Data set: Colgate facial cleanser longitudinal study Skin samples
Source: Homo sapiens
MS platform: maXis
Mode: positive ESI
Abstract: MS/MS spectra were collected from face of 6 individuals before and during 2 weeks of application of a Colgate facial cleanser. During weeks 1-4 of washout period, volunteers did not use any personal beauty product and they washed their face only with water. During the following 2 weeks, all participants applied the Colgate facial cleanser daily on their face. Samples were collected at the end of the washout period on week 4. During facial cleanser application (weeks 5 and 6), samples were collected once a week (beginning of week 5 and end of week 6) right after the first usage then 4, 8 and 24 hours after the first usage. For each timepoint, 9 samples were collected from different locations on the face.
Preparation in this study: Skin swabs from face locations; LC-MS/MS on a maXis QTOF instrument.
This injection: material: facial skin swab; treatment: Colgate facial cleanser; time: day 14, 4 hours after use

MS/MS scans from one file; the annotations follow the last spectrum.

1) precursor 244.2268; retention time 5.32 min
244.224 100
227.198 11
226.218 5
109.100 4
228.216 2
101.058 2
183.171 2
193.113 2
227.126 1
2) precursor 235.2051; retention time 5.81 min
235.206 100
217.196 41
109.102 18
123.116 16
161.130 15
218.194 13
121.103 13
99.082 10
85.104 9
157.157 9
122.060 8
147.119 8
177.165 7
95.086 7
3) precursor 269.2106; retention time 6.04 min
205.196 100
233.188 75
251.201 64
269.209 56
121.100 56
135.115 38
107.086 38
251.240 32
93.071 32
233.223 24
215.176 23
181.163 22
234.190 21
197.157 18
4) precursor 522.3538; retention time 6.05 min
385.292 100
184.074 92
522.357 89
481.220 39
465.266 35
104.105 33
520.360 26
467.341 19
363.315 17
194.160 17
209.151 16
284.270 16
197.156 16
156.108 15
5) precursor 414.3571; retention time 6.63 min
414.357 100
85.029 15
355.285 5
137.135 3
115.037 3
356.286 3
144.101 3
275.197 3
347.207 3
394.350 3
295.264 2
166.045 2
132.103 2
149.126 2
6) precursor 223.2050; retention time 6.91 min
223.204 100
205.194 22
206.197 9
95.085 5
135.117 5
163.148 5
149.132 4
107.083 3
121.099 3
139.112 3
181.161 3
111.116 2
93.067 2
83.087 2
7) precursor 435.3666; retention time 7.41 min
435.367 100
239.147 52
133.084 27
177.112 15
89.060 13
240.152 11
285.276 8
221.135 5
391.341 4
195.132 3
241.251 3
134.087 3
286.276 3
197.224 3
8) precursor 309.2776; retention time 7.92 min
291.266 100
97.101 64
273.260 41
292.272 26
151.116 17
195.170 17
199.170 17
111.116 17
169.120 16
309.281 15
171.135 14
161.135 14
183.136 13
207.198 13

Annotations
1 (244.2268): The ion is C14H30NO2+. Estimated probability 1.00.
Peak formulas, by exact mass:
  101.058 C5H9O2+ loss of C9H21N
  109.100 C8H13+ loss of C6H17NO2
  226.218 C14H28NO+ loss of H2O
  227.198 C14H27O2+ loss of NH3
  244.224 C14H30NO2+ (precursor)
2 (235.2051): The ion is C16H27O+.
Candidates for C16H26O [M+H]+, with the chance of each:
  CC1=CCC(C2=CC(C)C(C)(O)CC2)C1(C)C, p=0.14
  CC1=CCC(C2=CCCC(C(C)O)C2)C1(C)C, p=0.07
  CC(=O)C1(C)CC=C(CCC=C(C)C)CC1C, p=0.07
  none of these, p=0.72
Peak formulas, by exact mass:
  95.086 C7H11+ loss of C9H16O
  109.102 C8H13+ loss of C8H14O
  123.116 C9H15+ loss of C7H12O
  157.157 C10H21O+ loss of C6H6
  177.165 C13H21+ loss of C3H6O
  217.196 C16H25+ loss of H2O
  235.206 C16H27O+ (precursor)
3 (269.2106): The ion is C16H29O3+.
Peak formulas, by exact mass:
  93.071 C7H9+ loss of C9H20O3
  107.086 C8H11+ loss of C8H18O3
  121.100 C9H13+ loss of C7H16O3
  205.196 C15H25+ loss of CH2O2 + H2O
  233.188 C16H25O+ loss of 2 H2O
  251.201 C16H27O2+ loss of H2O
  269.209 C16H29O3+ (precursor)
4 (522.3538): Lipid: LPC 18:1 (C26H52NO7P, [M+H]+).
5 (414.3571): CAR 17:0, C24H47NO4, [M+H]+; acylcarnitine by its class-specific fragments. Branching and the place of the chain on the backbone are not determined.
Peak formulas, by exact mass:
  85.029 C4H5O2+
  144.101 C7H14NO2+
  295.264 C19H35O2+ loss of C5H13NO2
  355.285 C21H39O4+ loss of C3H9N
  414.357 C24H48NO4+ (precursor)
6 (223.2050): The ion is C15H27O+. May be an in-source fragment.
Peak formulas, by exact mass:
  95.085 C7H11+ loss of C8H16O
  111.116 C8H15+ loss of C7H12O
  135.117 C10H15+ loss of C5H12O
  139.112 C9H15O+ loss of C6H12
  149.132 C11H17+ loss of C4H10O
  163.148 C12H19+ loss of C3H8O
  205.194 C15H25+ loss of H2O
  223.204 C15H27O+ (precursor)
7 (435.3666): Ion C24H51O6+, likely [M+H]+ of C24H50O6; structure open.
Candidates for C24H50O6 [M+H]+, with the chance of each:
  CCCCCCCCCCCCCCOCCOCCOCCOCCOCCO, p=0.47
  none of these, p=0.53
Peak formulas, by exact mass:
  239.147 C10H23O6+ loss of C14H28
  241.251 C16H33O+ loss of C8H18O5
  285.276 C18H37O2+ loss of C6H14O4
  391.341 C22H47O5+ loss of C2H4O
  435.367 C24H51O6+ (precursor)
8 (309.2776): The ion is C20H37O2+. Estimated probability 0.99.
Peak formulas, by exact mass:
  97.101 C7H13+
  111.116 C8H15+ loss of C12H22O2
  183.136 C11H19O2+ loss of C9H18
  199.170 C12H23O2+ loss of C8H14
  291.266 C20H35O+ loss of H2O
  309.281 C20H37O2+ (precursor)
